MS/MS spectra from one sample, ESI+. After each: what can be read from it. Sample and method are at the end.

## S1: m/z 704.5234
(81.0710; 0.11) (83.0866; 0.03) (95.0869; 0.13) (97.1021; 0.05)(C7H13+) (109.1028; 0.07) (294.2840; 0.04) (410.3527; 0.03) (509.4151; 0.04) (563.5149; 1.00)(C33H72O4P+)
Assignment: The ion is C38H75NO8P+. Class: Glycerophospholipids. Estimated probability 0.91. RT = 234 s

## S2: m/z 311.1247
(84.0443; 0.48)(C4H6NO+) (91.0541; 0.06)(C7H7+ benzyl/tropylium) (119.0490; 0.26)(C8H7O+) (123.0440; 0.40)(C7H7O2+) (130.0498; 0.15)(C5H8NO3+ (piece *C(=O)CCC(N)C(=O)O)) (136.0757; 1.00)(C8H10NO+ tyrosine immonium) (147.0440; 0.26)(C9H7O2+) (165.0547; 0.64)(C9H9O3+ (piece *C(Cc1ccc(O)cc1)C(=O)O)) (182.0813; 0.28)(C9H12NO3+ (piece *NC(Cc1ccc(O)cc1)C(=O)O)) (202.0864; 0.11)(C12H12NO2+)
Assignment: Level 2: Glutamyltyrosine | C14H18N2O6 | [M+H]+ | NC(CCC(=O)NC(Cc1ccc(O)cc1)C(=O)O)C(=O)O. Class: Organic acids and derivatives / Carboxylic acids and derivatives. RT = 101 s

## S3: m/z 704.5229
(81.0710; 0.12) (95.0865; 0.11) (97.1021; 0.05) (109.1024; 0.06) (149.1355; 0.05) (183.1273; 0.06) (351.6904; 0.05) (487.3105; 0.05) (563.5146; 1.00)(C33H72O4P+)
Assignment: The ion is C38H75NO8P+. Class: Glycerophospholipids. Estimated probability 0.91. RT = 221 s

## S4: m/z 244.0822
(84.0443; 1.00)(C4H6NO+) (85.0284; 0.16)(C4H5O2+) (92.0494; 0.44)(C6H6N+) (114.0550; 0.28)(C5H8NO2+) (120.0444; 0.29)(C7H6NO+) (126.0548; 0.13)(C6H8NO2+) (138.0551; 0.26)(C7H8NO2+) (148.0394; 0.26)(C8H6NO2+ (C2H8O4 lost)) (152.0710; 0.19)(C8H10NO2+ (C2H4O4 lost)) (172.0607; 0.16)(C7H10NO4+ (C3H4O2 lost))
Assignment: Likely formula C10H13NO6 ([M+H]+, ion C10H14NO6+). Estimated probability 0.73. RT = 103 s

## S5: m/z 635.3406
(86.0963; 0.13)(C5H12N+) (126.0547; 0.03) (183.1490; 0.04)(C10H19N2O+) (211.1444; 0.04) (217.1185; 0.39) (296.1608; 0.10)(C14H22N3O4+) (314.1713; 1.00)(C14H24N3O5+) (391.2350; 0.04) (419.2301; 0.05) (427.2554; 0.07)(C20H35N4O6+)
Assignment: Likely formula C30H46N6O9 ([M+H]+, ion C30H47N6O9+). Class: Polypeptides. Estimated probability 0.94. RT = 231 s.
Candidates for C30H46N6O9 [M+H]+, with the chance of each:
CC(C)CC(NC(=O)C1CCCN1C(=O)C1CCC(=O)N1)C(=O)N1CCCC1C(=O)N1CCCC1C(=O)NC(C(=O)O)C(C)O (in silico) 0.13
CCC(C)C(NC(=O)C1CCCN1C(=O)C1CCC(=O)N1)C(=O)N1CCCC1C(=O)N1CCCC1C(=O)NC(C(=O)O)C(C)O (in silico) 0.03
none of these 0.84

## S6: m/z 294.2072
(58.0650; 0.29)(C3H8N+) (91.0541; 1.00)(C7H7+) (202.1443; 0.17)(C10H20NO3+ (C7H8 lost)) (294.2077; 0.17)(precursor)
Assignment: Best ion formula, uncertain: C17H28NO3+. Class: Benzene and substituted derivatives. Estimated probability 0.78. RT = 195 s

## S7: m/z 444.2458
(70.0649; 0.38)(C4H8N+) (86.0962; 0.04) (130.0496; 0.09)(C5H8NO3+) (147.0763; 0.31)(C5H11N2O3+) (173.1283; 0.14)(C8H17N2O2+) (227.1026; 0.11)(C10H15N2O4+) (244.1294; 1.00)(C10H18N3O4+)
Assignment: Likely formula C19H33N5O7 ([M+H]+, ion C19H34N5O7+). Estimated probability 0.96. RT = 146 s

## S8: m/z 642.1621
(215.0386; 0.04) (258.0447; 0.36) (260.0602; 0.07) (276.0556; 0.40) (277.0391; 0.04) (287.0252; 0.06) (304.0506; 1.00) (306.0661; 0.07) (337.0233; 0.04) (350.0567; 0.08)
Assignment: Not annotated. RT = 174 s

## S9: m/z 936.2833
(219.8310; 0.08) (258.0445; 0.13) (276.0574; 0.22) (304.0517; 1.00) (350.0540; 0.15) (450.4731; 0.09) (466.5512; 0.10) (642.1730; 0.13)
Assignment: Unassigned. RT = 174 s

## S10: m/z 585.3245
(86.0963; 0.30)(C5H12N+) (101.0708; 0.08)(C4H9N2O+) (131.1181; 0.15)(C6H15N2O+) (199.1082; 0.34)(C9H15N2O3+) (225.1248; 0.11) (226.1189; 0.15)(C10H16N3O3+) (227.1032; 0.51) (229.1193; 0.19)(C11H13N6+) (242.1504; 0.08)(C11H20N3O3+) (344.1831; 1.00)
Assignment: Likely formula C26H44N6O9 ([M+H]+, ion C26H45N6O9+). Class: Carboxylic acids and derivatives. Estimated probability 0.95. RT = 193 s.
Candidates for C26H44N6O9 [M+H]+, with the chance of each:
CC(C)CC(N)C(=O)NC(CCC(N)=O)C(=O)N1CCCC1C(=O)NC(CCC(=O)O)C(=O)NC(C(=O)O)C(C)C (in silico) 0.11
CCC(C)C(N)C(=O)NC(CCC(N)=O)C(=O)N1CCCC1C(=O)NC(CCC(=O)O)C(=O)NC(C(=O)O)C(C)C (in silico) 0.07
none of these 0.82

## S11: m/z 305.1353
(58.0649; 1.00)(C3H8N+) (84.0441; 0.49)(C4H6NO+) (96.0442; 0.24)(C5H6NO+) (98.0599; 0.25)(C5H8NO+) (104.0704; 0.32)(C4H10NO2+) (114.0548; 0.87)(C5H8NO2+) (142.0498; 0.86)(C6H8NO3+) (156.0654; 0.39)(C7H10NO3+) (170.0813; 0.88)(C8H12NO3+) (216.0871; 0.26)(C9H14NO5+ (C3H7NO2 lost))
Assignment: Likely formula C12H20N2O7 ([M+H]+, ion C12H21N2O7+). Class: Carboxylic acids and derivatives. Estimated probability 0.97. RT = 92 s

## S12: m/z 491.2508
(70.0648; 0.72)(C4H8N+) (72.0804; 0.12)(C4H10N+) (166.0864; 0.05)(C9H12NO2+) (183.1118; 0.03) (201.1234; 0.09)(C9H17N2O3+) (217.1340; 0.03) (229.1184; 0.05)(C10H17N2O4+) (263.1391; 1.00)(C14H19N2O3+)
Assignment: The ion is C24H35N4O7+. Class: Carboxylic acids and derivatives. Estimated probability 1.00. RT = 235 s

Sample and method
Species: Escherichia coli
Mass spectrometer: Orbitrap ID-X
Study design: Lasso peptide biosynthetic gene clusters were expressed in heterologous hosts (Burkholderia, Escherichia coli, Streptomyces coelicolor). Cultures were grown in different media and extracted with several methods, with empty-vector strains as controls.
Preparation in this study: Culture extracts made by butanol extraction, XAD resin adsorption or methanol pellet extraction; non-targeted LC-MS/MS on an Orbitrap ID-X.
Sample metadata: extract: methanol pellet extraction; method: Orbitrap ID-X LC-MS/MS; medium: M20
Dataset: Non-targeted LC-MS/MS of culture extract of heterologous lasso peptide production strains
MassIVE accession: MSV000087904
